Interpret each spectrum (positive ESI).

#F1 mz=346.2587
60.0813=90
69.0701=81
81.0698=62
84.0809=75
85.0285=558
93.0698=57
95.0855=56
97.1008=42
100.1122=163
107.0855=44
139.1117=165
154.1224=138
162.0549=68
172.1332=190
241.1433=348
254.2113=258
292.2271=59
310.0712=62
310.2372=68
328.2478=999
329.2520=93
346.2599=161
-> Lipid: CAR 11:0;O (C18H35NO5, [M+H]+). Only the carbons, unsaturation and extra oxygens of the chain are known. RT = 3.1 min.
Peak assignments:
- 60.0813 C3H10N+
- 69.0701 C5H9+
- 81.0698 C6H9+
- 84.0809 C5H10N+
- 85.0285 C4H5O2+
- 93.0698 C7H9+
- 95.0855 C7H11+
- 97.1008 C7H13+
- 100.1122 C6H14N+
- 107.0855 C8H11+
- 139.1117 C9H15O+
- 154.1224 C9H16NO+
- 172.1332 C9H18NO2+
- 254.2113 C15H28NO2+ loss of C3H8O3
- 292.2271 C18H30NO2+ loss of 3 H2O
- 310.2372 C18H32NO3+ loss of 2 H2O
- 328.2478 C18H34NO4+ loss of H2O
- 346.2599 C18H36NO5+ precursor

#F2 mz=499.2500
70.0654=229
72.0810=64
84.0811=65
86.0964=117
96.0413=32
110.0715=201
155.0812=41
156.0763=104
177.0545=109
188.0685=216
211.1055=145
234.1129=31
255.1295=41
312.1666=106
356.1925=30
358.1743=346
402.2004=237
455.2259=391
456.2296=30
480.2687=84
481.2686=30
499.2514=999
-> Likely formula C24H36N4O6 ([M+Na]+, ion C24H36N4NaO6+). Estimated probability 0.96. RT = 3.1 min.
Chance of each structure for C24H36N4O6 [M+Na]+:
- CCC(C)C(N)C(=O)NC(C(=O)NC(Cc1ccccc1)C(=O)N1CCCC1C(=O)O)C(C)O (in silico) 10%
- CCC(C)C(NC(=O)C(N)C(C)O)C(=O)NC(Cc1ccccc1)C(=O)N1CCCC1C(=O)O (in silico) 4%
- other 86%
Peak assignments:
- 70.0654 C4H8N+
- 72.0810 C4H10N+
- 84.0811 C5H10N+
- 86.0964 C5H12N+
- 96.0413 C3H7NNaO+
- 110.0715 C5H8N3+
- 155.0812 C7H11N2O2+
- 156.0763 C6H10N3O2+
- 177.0545 C10H9O3+
- 188.0685 C9H11NNaO2+
- 211.1055 C8H16N2NaO3+
- 234.1129 C13H16NO3+
- 255.1295 C7H19N4O6+
- 358.1743 C17H25N3NaO4+
- 402.2004 C19H29N3NaO5+ loss of C5H7NO
- 455.2259 C22H32N4NaO5+ loss of C2H4O
- 499.2514 C24H36N4NaO6+ precursor

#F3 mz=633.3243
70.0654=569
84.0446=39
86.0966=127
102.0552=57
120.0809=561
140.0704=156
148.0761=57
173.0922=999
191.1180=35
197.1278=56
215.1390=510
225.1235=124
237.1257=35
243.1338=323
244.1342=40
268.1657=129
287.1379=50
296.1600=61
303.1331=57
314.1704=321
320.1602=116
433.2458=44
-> Likely formula C30H44N6O9 ([M+H]+, ion C30H45N6O9+). Class: Polypeptides. Estimated probability 0.97. RT = 3.1 min.
Chance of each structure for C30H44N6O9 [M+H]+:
- CC(C)CC(NC(=O)C(N)CCC(=O)O)C(=O)NC(C)C(=O)NC(Cc1ccccc1)C(=O)N1CCCC1C(=O)NCC(=O)O (in silico) 17%
- other 83%
Peak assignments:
- 70.0654 C4H8N+
- 86.0966 C5H12N+
- 102.0552 C4H8NO2+
- 120.0809 C8H10N+
- 140.0704 C7H10NO2+
- 148.0761 C9H10NO+
- 173.0922 C7H13N2O3+
- 197.1278 C10H17N2O2+
- 215.1390 C10H19N2O3+
- 225.1235 C11H17N2O3+
- 243.1338 C11H19N2O4+
- 268.1657 C13H22N3O3+
- 296.1600 C14H22N3O4+
- 303.1331 C16H19N2O4+
- 314.1704 C14H24N3O5+
- 320.1602 C16H22N3O4+

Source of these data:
Sample origin: Homo sapiens
Acquired on: Q Exactive
Preparation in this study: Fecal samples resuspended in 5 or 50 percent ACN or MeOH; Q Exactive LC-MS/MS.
Material: feces
Extract: 5% methanol
Dataset: Fecal characterization test dataset
Repository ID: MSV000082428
